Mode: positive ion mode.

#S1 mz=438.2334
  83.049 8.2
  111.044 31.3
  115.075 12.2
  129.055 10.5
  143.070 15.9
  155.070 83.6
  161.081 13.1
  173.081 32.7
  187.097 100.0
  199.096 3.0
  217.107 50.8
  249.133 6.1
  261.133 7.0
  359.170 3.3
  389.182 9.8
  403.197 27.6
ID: Ion C19H36NO10+, likely [M+NH4]+ of C19H32O10; structure open. Likely class: Carboxylic acids and derivatives. (p = 0.99). RT = 428 s.
Peak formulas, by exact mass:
- 83.049 C5H7O+
- 111.044 C6H7O2+
- 115.075 C6H11O2+
- 129.055 C6H9O3+
- 143.070 C7H11O3+
- 155.070 C8H11O3+
- 161.081 C7H13O4+
- 173.081 C8H13O4+
- 187.097 C9H15O4+
- 217.107 C10H17O5+
- 249.133 C11H21O6+
- 261.133 C12H21O6+
- 389.182 C18H29O9+
- 403.197 C19H31O9+

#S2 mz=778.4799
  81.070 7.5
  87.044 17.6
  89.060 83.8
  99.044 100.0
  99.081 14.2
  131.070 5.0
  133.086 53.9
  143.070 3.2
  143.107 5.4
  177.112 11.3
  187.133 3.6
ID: Ion C35H72NO17+, likely [M+NH4]+ of C35H68O17; structure open. (p = 0.99). RT = 429 s.
Possible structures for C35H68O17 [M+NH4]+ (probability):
- 0.16 C#CCOCCOCCOCCOCCOCCOCCOCCOCCOCCOCCOCCOCCOCCOCCOCCOCCO
- 0.84 none of these
Peak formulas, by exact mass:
- 81.070 C6H9+
- 87.044 C4H7O2+
- 89.060 C4H9O2+
- 99.044 C5H7O2+
- 99.081 C6H11O+
- 131.070 C6H11O3+
- 133.086 C6H13O3+
- 143.107 C8H15O2+
- 177.112 C8H17O4+

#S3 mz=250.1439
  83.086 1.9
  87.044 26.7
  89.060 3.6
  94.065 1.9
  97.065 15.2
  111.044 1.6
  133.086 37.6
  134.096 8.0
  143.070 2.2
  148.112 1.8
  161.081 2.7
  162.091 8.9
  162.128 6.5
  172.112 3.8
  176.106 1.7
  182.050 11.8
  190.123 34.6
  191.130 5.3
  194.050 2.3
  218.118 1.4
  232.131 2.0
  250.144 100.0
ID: Ion formula C14H20NO3+; adduct and structure open. (p = 1.00). RT = 430 s.
Peak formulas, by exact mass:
- 83.086 C6H11+
- 87.044 C4H7O2+
- 94.065 C6H8N+
- 97.065 C6H9O+
- 111.044 C6H7O2+
- 134.096 C9H12N+
- 143.070 C7H11O3+
- 148.112 C10H14N+
- 162.091 C10H12NO+
- 162.128 C11H16N+
- 172.112 C12H14N+
- 176.106 C11H14NO+
- 190.123 C12H16NO+
- 191.130 C12H17NO+•
- 250.144 C14H20NO3+ (precursor)

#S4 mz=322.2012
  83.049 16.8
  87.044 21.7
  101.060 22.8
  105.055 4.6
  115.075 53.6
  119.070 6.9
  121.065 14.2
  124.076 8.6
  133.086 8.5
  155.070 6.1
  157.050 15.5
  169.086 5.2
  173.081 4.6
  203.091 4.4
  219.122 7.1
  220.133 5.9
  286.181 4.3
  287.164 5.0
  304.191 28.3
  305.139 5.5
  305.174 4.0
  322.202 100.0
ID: Ion formula C18H28NO4+; adduct and structure open. (p = 1.00). RT = 431 s.
Peak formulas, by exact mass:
- 83.049 C5H7O+
- 87.044 C4H7O2+
- 101.060 C5H9O2+
- 105.055 C4H9O3+
- 115.075 C6H11O2+
- 119.070 C5H11O3+
- 121.065 C8H9O+
- 124.076 C7H10NO+
- 155.070 C8H11O3+
- 157.050 C7H9O4+
- 169.086 C9H13O3+
- 173.081 C8H13O4+
- 220.133 C13H18NO2+
- 287.164 C18H23O3+
- 304.191 C18H26NO3+
- 305.174 C18H25O4+
- 322.202 C18H28NO4+ (precursor)

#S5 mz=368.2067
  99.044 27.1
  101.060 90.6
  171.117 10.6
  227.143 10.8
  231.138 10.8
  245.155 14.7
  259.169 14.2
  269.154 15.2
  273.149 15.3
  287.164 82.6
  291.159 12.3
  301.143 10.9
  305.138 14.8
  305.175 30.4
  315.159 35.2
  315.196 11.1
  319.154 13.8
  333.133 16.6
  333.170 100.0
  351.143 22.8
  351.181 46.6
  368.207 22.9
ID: Ion C19H30NO6+, likely [M+NH4]+ of C19H26O6; structure open. (p = 0.97). RT = 433 s.
Peak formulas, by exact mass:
- 99.044 C5H7O2+
- 101.060 C5H9O2+
- 171.117 C13H15+
- 227.143 C16H19O+
- 231.138 C15H19O2+
- 245.155 C16H21O2+
- 259.169 C17H23O2+
- 269.154 C18H21O2+
- 273.149 C17H21O3+
- 287.164 C18H23O3+
- 291.159 C17H23O4+
- 301.143 C18H21O4+
- 305.138 C17H21O5+
- 305.175 C18H25O4+
- 315.159 C19H23O4+
- 319.154 C18H23O5+
- 333.170 C19H25O5+
- 351.181 C19H27O6+
- 368.207 C19H30NO6+ (precursor)

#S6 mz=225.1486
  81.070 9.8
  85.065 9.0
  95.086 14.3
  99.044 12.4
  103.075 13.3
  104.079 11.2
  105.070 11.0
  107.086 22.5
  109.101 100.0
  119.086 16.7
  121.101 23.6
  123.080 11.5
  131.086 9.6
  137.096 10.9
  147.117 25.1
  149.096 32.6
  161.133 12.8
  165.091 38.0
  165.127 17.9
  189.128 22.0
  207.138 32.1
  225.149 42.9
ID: Ion C13H21O3+, likely [M+H]+ of C13H20O3; structure open. (p = 0.90). RT = 434 s.
Peak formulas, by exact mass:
- 81.070 C6H9+
- 85.065 C5H9O+
- 95.086 C7H11+
- 99.044 C5H7O2+
- 103.075 C5H11O2+
- 105.070 C8H9+
- 107.086 C8H11+
- 109.101 C8H13+
- 119.086 C9H11+
- 121.101 C9H13+
- 123.080 C8H11O+
- 131.086 C10H11+
- 137.096 C9H13O+
- 147.117 C11H15+
- 149.096 C10H13O+
- 161.133 C12H17+
- 165.091 C10H13O2+
- 165.127 C11H17O+
- 189.128 C13H17O+
- 207.138 C13H19O2+
- 225.149 C13H21O3+ (precursor)

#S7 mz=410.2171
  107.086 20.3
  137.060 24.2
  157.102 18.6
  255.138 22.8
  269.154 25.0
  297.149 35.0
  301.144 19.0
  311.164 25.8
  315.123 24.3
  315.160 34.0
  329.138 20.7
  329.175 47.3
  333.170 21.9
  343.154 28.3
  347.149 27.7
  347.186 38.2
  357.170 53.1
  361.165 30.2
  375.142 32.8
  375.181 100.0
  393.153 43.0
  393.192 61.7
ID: Ion C21H32NO7+, likely [M+NH4]+ of C21H28O7; structure open. (p = 0.97). RT = 434 s.
Peak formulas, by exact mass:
- 107.086 C8H11+
- 137.060 C8H9O2+
- 157.102 C12H13+
- 269.154 C18H21O2+
- 297.149 C19H21O3+
- 301.144 C18H21O4+
- 311.164 C20H23O3+
- 315.123 C18H19O5+
- 315.160 C19H23O4+
- 329.138 C19H21O5+
- 329.175 C20H25O4+
- 333.170 C19H25O5+
- 343.154 C20H23O5+
- 347.149 C19H23O6+
- 347.186 C20H27O5+
- 357.170 C21H25O5+
- 361.165 C20H25O6+
- 375.181 C21H27O6+
- 393.192 C21H29O7+

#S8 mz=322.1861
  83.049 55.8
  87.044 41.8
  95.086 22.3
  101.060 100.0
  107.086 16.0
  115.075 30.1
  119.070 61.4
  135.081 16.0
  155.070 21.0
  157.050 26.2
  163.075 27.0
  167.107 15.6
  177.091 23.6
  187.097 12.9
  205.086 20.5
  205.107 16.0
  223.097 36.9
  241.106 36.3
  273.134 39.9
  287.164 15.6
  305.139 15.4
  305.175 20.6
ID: Ion C14H28NO7+, likely [M+NH4]+ of C14H24O7; structure open. (p = 0.97). RT = 436 s.
Possible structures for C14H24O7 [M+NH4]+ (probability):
- 0.14 COC(=O)CC(C)OC(=O)CC(C)OC(=O)CC(C)OC
- 0.86 none of these
Peak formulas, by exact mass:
- 83.049 C5H7O+
- 87.044 C4H7O2+
- 95.086 C7H11+
- 101.060 C5H9O2+
- 107.086 C8H11+
- 115.075 C6H11O2+
- 119.070 C5H11O3+
- 135.081 C9H11O+
- 155.070 C8H11O3+
- 157.050 C7H9O4+
- 163.075 C10H11O2+
- 167.107 C10H15O2+
- 177.091 C11H13O2+
- 187.097 C9H15O4+
- 205.086 C12H13O3+
- 205.107 C9H17O5+
- 223.097 C12H15O4+
- 241.106 C12H17O5+
- 273.134 C13H21O6+

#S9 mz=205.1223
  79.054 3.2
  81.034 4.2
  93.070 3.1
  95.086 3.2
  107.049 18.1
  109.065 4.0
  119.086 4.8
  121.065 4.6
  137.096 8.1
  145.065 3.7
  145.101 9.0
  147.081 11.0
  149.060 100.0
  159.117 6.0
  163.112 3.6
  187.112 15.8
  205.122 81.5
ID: Ion formula C13H17O2+; adduct and structure open. (p = 1.00). RT = 436 s.
Peak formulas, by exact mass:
- 81.034 C5H5O+
- 107.049 C7H7O+
- 119.086 C9H11+
- 121.065 C8H9O+
- 137.096 C9H13O+
- 145.101 C11H13+
- 147.081 C10H11O+
- 149.060 C9H9O2+
- 159.117 C12H15+
- 187.112 C13H15O+
- 205.122 C13H17O2+ (precursor)

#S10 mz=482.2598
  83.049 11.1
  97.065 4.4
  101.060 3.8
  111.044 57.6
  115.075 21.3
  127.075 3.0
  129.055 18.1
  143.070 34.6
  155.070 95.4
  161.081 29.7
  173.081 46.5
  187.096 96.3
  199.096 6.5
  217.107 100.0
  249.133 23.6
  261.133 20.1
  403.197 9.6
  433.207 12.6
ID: Ion C21H40NO11+, likely [M+NH4]+ of C21H36O11; structure open. (p = 0.96). RT = 436 s.
Peak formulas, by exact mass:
- 83.049 C5H7O+
- 97.065 C6H9O+
- 111.044 C6H7O2+
- 115.075 C6H11O2+
- 129.055 C6H9O3+
- 143.070 C7H11O3+
- 155.070 C8H11O3+
- 161.081 C7H13O4+
- 173.081 C8H13O4+
- 187.096 C9H15O4+
- 199.096 C10H15O4+
- 217.107 C10H17O5+
- 249.133 C11H21O6+
- 261.133 C12H21O6+
- 403.197 C19H31O9+
- 433.207 C20H33O10+

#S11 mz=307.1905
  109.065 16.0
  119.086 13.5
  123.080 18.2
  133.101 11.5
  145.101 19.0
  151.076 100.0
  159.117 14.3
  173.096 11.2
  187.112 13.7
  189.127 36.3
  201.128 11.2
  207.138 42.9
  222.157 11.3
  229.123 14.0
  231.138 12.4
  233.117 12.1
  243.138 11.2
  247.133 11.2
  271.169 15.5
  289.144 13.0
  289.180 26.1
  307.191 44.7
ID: Ion formula C18H27O4+; adduct and structure open. (p = 1.00). RT = 438 s.
Peak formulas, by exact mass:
- 109.065 C7H9O+
- 119.086 C9H11+
- 123.080 C8H11O+
- 133.101 C10H13+
- 145.101 C11H13+
- 151.076 C9H11O2+
- 159.117 C12H15+
- 173.096 C12H13O+
- 187.112 C13H15O+
- 189.127 C13H17O+
- 201.128 C14H17O+
- 207.138 C13H19O2+
- 229.123 C15H17O2+
- 231.138 C15H19O2+
- 233.117 C14H17O3+
- 243.138 C16H19O2+
- 247.133 C15H19O3+
- 271.169 C18H23O2+
- 289.180 C18H25O3+
- 307.191 C18H27O4+ (precursor)

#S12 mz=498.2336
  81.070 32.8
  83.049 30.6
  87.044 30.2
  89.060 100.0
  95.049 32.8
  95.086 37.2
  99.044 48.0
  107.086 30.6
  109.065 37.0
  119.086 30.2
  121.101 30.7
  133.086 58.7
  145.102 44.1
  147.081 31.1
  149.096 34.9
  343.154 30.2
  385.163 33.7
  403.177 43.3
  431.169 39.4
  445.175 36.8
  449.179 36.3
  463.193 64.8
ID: Ion C24H36NO10+, likely [M+NH4]+ of C24H32O10; structure open. (p = 0.97). RT = 438 s.
Peak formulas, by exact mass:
- 81.070 C6H9+
- 83.049 C5H7O+
- 87.044 C4H7O2+
- 89.060 C4H9O2+
- 95.049 C6H7O+
- 95.086 C7H11+
- 99.044 C5H7O2+
- 107.086 C8H11+
- 109.065 C7H9O+
- 119.086 C9H11+
- 121.101 C9H13+
- 133.086 C6H13O3+
- 145.102 C11H13+
- 147.081 C10H11O+
- 149.096 C10H13O+
- 431.169 C23H27O8+

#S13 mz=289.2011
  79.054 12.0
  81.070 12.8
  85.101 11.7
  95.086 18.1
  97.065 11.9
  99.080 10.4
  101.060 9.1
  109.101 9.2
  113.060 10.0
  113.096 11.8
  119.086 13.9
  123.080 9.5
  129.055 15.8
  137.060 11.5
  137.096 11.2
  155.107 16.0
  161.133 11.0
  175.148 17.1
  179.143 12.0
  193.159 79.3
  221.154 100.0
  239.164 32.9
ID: Ion C15H29O5+, likely [M+H]+ of C15H28O5; structure open. (p = 1.00). RT = 439 s.
Peak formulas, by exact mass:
- 79.054 C6H7+
- 81.070 C6H9+
- 85.101 C6H13+
- 95.086 C7H11+
- 97.065 C6H9O+
- 99.080 C6H11O+
- 101.060 C5H9O2+
- 109.101 C8H13+
- 113.060 C6H9O2+
- 113.096 C7H13O+
- 119.086 C9H11+
- 123.080 C8H11O+
- 129.055 C6H9O3+
- 137.060 C8H9O2+
- 137.096 C9H13O+
- 155.107 C9H15O2+
- 161.133 C12H17+
- 175.148 C13H19+
- 179.143 C12H19O+
- 193.159 C13H21O+
- 221.154 C14H21O2+
- 239.164 C14H23O3+

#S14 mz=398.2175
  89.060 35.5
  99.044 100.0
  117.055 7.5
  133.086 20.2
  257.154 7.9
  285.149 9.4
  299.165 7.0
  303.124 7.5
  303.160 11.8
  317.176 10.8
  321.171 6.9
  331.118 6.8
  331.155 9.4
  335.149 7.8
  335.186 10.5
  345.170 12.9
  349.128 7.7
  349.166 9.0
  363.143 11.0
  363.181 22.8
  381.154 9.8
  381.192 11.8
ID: Ion C20H32NO7+, likely [M+NH4]+ of C20H28O7; structure open. (p = 1.00). RT = 440 s.
Peak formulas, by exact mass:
- 89.060 C4H9O2+
- 99.044 C5H7O2+
- 117.055 C5H9O3+
- 133.086 C6H13O3+
- 257.154 C17H21O2+
- 285.149 C18H21O3+
- 299.165 C19H23O3+
- 303.124 C17H19O5+
- 303.160 C18H23O4+
- 317.176 C19H25O4+
- 321.171 C18H25O5+
- 331.155 C19H23O5+
- 335.149 C18H23O6+
- 335.186 C19H27O5+
- 345.170 C20H25O5+
- 349.166 C19H25O6+
- 363.181 C20H27O6+
- 381.192 C20H29O7+

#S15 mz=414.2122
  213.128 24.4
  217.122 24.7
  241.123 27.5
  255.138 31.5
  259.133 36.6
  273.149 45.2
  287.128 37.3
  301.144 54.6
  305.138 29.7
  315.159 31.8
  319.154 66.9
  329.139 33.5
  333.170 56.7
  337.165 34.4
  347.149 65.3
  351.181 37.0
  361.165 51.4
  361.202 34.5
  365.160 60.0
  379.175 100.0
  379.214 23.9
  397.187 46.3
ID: Ion C20H32NO8+, likely [M+NH4]+ of C20H28O8; structure open. (p = 0.96). RT = 441 s.
Peak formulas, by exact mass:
- 213.128 C15H17O+
- 217.122 C14H17O2+
- 255.138 C17H19O2+
- 273.149 C17H21O3+
- 287.128 C17H19O4+
- 301.144 C18H21O4+
- 305.138 C17H21O5+
- 315.159 C19H23O4+
- 319.154 C18H23O5+
- 329.139 C19H21O5+
- 333.170 C19H25O5+
- 337.165 C18H25O6+
- 347.149 C19H23O6+
- 351.181 C19H27O6+
- 361.165 C20H25O6+
- 365.160 C19H25O7+
- 379.175 C20H27O7+

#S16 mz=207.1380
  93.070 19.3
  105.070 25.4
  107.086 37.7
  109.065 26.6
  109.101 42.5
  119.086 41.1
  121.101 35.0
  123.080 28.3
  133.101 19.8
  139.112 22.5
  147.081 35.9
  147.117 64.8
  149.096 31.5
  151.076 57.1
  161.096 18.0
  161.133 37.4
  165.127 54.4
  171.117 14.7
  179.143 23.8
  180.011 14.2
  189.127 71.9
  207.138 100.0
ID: Ion formula C13H19O2+; adduct and structure open. (p = 1.00). RT = 442 s.
Peak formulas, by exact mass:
- 93.070 C7H9+
- 105.070 C8H9+
- 107.086 C8H11+
- 109.065 C7H9O+
- 109.101 C8H13+
- 119.086 C9H11+
- 121.101 C9H13+
- 123.080 C8H11O+
- 133.101 C10H13+
- 139.112 C9H15O+
- 147.081 C10H11O+
- 147.117 C11H15+
- 149.096 C10H13O+
- 151.076 C9H11O2+
- 161.096 C11H13O+
- 161.133 C12H17+
- 165.127 C11H17O+
- 171.117 C13H15+
- 179.143 C12H19O+
- 189.127 C13H17O+
- 207.138 C13H19O2+ (precursor)

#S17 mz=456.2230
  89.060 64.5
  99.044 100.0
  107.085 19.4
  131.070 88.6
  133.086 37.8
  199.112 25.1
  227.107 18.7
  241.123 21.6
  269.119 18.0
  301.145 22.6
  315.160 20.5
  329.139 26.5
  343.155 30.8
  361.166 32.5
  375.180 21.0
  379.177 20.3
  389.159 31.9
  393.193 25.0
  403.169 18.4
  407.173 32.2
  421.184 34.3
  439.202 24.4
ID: Ion C22H34NO9+, likely [M+NH4]+ of C22H30O9; structure open. (p = 0.94). RT = 444 s.
Peak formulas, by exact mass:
- 89.060 C4H9O2+
- 99.044 C5H7O2+
- 107.085 C8H11+
- 131.070 C6H11O3+
- 133.086 C6H13O3+
- 199.112 C14H15O+
- 227.107 C15H15O2+
- 241.123 C16H17O2+
- 315.160 C19H23O4+
- 329.139 C19H21O5+
- 343.155 C20H23O5+
- 361.166 C20H25O6+
- 375.180 C21H27O6+
- 389.159 C21H25O7+

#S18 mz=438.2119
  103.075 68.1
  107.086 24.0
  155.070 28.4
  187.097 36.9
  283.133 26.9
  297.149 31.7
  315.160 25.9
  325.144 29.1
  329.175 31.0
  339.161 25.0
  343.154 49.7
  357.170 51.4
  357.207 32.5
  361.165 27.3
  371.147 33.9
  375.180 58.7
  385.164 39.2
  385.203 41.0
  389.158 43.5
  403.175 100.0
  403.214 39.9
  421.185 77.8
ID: Ion C22H32NO8+, likely [M+NH4]+ of C22H28O8; structure open. (p = 0.94). RT = 444 s.
Peak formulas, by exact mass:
- 103.075 C5H11O2+
- 107.086 C8H11+
- 155.070 C8H11O3+
- 187.097 C9H15O4+
- 297.149 C19H21O3+
- 315.160 C19H23O4+
- 325.144 C20H21O4+
- 329.175 C20H25O4+
- 343.154 C20H23O5+
- 357.170 C21H25O5+
- 361.165 C20H25O6+
- 375.180 C21H27O6+
- 385.164 C22H25O6+
- 403.175 C22H27O7+
- 421.185 C22H29O8+

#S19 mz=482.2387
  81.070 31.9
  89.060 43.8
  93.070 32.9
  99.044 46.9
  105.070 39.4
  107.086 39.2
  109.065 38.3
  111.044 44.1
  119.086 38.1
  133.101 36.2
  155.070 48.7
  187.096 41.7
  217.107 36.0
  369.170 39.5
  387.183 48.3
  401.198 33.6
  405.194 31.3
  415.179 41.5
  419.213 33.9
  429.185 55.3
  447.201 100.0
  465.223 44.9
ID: Ion C24H36NO9+, likely [M+NH4]+ of C24H32O9; structure open. (p = 0.93). RT = 445 s.
Peak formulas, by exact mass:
- 81.070 C6H9+
- 89.060 C4H9O2+
- 93.070 C7H9+
- 99.044 C5H7O2+
- 105.070 C8H9+
- 107.086 C8H11+
- 109.065 C7H9O+
- 111.044 C6H7O2+
- 119.086 C9H11+
- 133.101 C10H13+
- 155.070 C8H11O3+
- 187.096 C9H15O4+
- 217.107 C10H17O5+
- 369.170 C22H25O5+
- 447.201 C24H31O8+

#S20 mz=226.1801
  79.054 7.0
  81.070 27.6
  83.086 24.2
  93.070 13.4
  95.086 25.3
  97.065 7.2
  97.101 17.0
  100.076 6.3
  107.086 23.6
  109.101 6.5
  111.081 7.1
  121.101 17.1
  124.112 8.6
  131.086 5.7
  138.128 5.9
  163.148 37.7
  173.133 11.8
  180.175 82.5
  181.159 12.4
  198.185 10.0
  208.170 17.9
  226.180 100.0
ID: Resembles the [M+H-H2O]+ spectrum of Brassylic acid (O=C(O)CCCCCCCCCCCC(=O)O, m/z 227.1642); the precursor differs by +HN -O. 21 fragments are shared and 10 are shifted. That gives C13H24NO2+. Suggests O replaced by NH (such as acid to amide). The link is tentative. RT = 447 s.
Peak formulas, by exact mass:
- 79.054 C6H7+
- 81.070 C6H9+
- 83.086 C6H11+
- 93.070 C7H9+
- 95.086 C7H11+
- 97.065 C6H9O+
- 97.101 C7H13+
- 100.076 C5H10NO+
- 107.086 C8H11+
- 109.101 C8H13+
- 111.081 C7H11O+
- 121.101 C9H13+
- 124.112 C8H14N+
- 131.086 C10H11+
- 138.128 C9H16N+
- 163.148 C12H19+
- 173.133 C13H17+
- 180.175 C12H22N+
- 181.159 C12H21O+
- 208.170 C13H22NO+
- 226.180 C13H24NO2+ (precursor)

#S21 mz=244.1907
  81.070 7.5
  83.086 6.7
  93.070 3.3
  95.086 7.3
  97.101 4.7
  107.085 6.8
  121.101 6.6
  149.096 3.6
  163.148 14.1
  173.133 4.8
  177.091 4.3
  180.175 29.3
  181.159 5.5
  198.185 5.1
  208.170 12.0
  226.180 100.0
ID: Ion C13H26NO3+, likely [M+H]+ of C13H25NO3; structure open. (p = 0.98). RT = 448 s.
Possible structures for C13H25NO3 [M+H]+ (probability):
- 0.21 13-amino-13-oxotridecanoic acid, NC(=O)CCCCCCCCCCCC(=O)O (in silico)
- 0.79 none of these
Peak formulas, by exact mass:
- 81.070 C6H9+
- 83.086 C6H11+
- 95.086 C7H11+
- 97.101 C7H13+
- 107.085 C8H11+
- 121.101 C9H13+
- 163.148 C12H19+
- 173.133 C13H17+
- 180.175 C12H22N+
- 181.159 C12H21O+
- 198.185 C12H24NO+
- 208.170 C13H22NO+
- 226.180 C13H24NO2+

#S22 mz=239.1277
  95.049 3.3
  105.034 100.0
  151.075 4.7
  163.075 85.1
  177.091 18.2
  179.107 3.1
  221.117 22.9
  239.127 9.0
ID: Ion C13H19O4+, likely [M+H]+ of C13H18O4; structure open. (p = 0.95). RT = 448 s.
Peak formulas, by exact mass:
- 105.034 C7H5O+
- 151.075 C9H11O2+
- 163.075 C10H11O2+
- 177.091 C11H13O2+
- 221.117 C13H17O3+
- 239.127 C13H19O4+ (precursor)

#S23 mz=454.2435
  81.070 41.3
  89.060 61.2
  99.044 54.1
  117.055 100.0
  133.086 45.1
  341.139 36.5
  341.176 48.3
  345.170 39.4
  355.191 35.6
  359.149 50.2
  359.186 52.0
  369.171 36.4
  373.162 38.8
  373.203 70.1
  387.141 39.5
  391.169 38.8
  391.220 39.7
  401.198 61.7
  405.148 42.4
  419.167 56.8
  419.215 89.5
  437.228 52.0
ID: Ion formula C23H36NO8+; adduct and structure open. (p = 1.00). RT = 450 s.
Peak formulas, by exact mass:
- 81.070 C6H9+
- 89.060 C4H9O2+
- 99.044 C5H7O2+
- 117.055 C5H9O3+
- 133.086 C6H13O3+
- 341.139 C20H21O5+
- 341.176 C21H25O4+
- 345.170 C20H25O5+
- 355.191 C22H27O4+
- 359.149 C20H23O6+
- 359.186 C21H27O5+

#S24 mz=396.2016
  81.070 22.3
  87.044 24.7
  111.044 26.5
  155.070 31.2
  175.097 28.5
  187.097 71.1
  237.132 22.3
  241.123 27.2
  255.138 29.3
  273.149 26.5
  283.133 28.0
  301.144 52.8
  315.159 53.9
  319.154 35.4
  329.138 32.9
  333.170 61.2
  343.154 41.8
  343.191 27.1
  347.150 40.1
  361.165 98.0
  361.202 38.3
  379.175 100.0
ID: Ion C20H30NO7+, likely [M+NH4]+ of C20H26O7; structure open. (p = 0.94). RT = 451 s.
Peak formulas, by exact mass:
- 81.070 C6H9+
- 87.044 C4H7O2+
- 111.044 C6H7O2+
- 155.070 C8H11O3+
- 175.097 C8H15O4+
- 187.097 C9H15O4+
- 255.138 C17H19O2+
- 273.149 C17H21O3+
- 283.133 C18H19O3+
- 301.144 C18H21O4+
- 315.159 C19H23O4+
- 319.154 C18H23O5+
- 329.138 C19H21O5+
- 333.170 C19H25O5+
- 343.154 C20H23O5+
- 347.150 C19H23O6+
- 361.165 C20H25O6+
- 379.175 C20H27O7+

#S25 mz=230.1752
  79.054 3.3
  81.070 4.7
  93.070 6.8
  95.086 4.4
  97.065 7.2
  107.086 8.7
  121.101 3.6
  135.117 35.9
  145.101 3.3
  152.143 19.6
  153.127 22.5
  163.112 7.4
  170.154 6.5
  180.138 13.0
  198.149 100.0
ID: Ion C12H24NO3+, likely [M+H]+ of C12H23NO3; structure open. (p = 1.00). RT = 451 s.
Peak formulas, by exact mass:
- 81.070 C6H9+
- 93.070 C7H9+
- 95.086 C7H11+
- 97.065 C6H9O+
- 107.086 C8H11+
- 135.117 C10H15+
- 152.143 C10H18N+
- 153.127 C10H17O+
- 163.112 C11H15O+
- 170.154 C10H20NO+
- 180.138 C11H18NO+
- 198.149 C11H20NO2+

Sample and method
Source given for the study: environmental samples
Instrument: Q Exactive
Study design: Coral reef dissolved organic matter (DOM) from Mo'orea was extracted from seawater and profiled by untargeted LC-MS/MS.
Material: seawater DOM (PPL extract)
Setting: coral reef, Mo'orea
Method: Q Exactive LC-MS/MS, PPL extract
Project: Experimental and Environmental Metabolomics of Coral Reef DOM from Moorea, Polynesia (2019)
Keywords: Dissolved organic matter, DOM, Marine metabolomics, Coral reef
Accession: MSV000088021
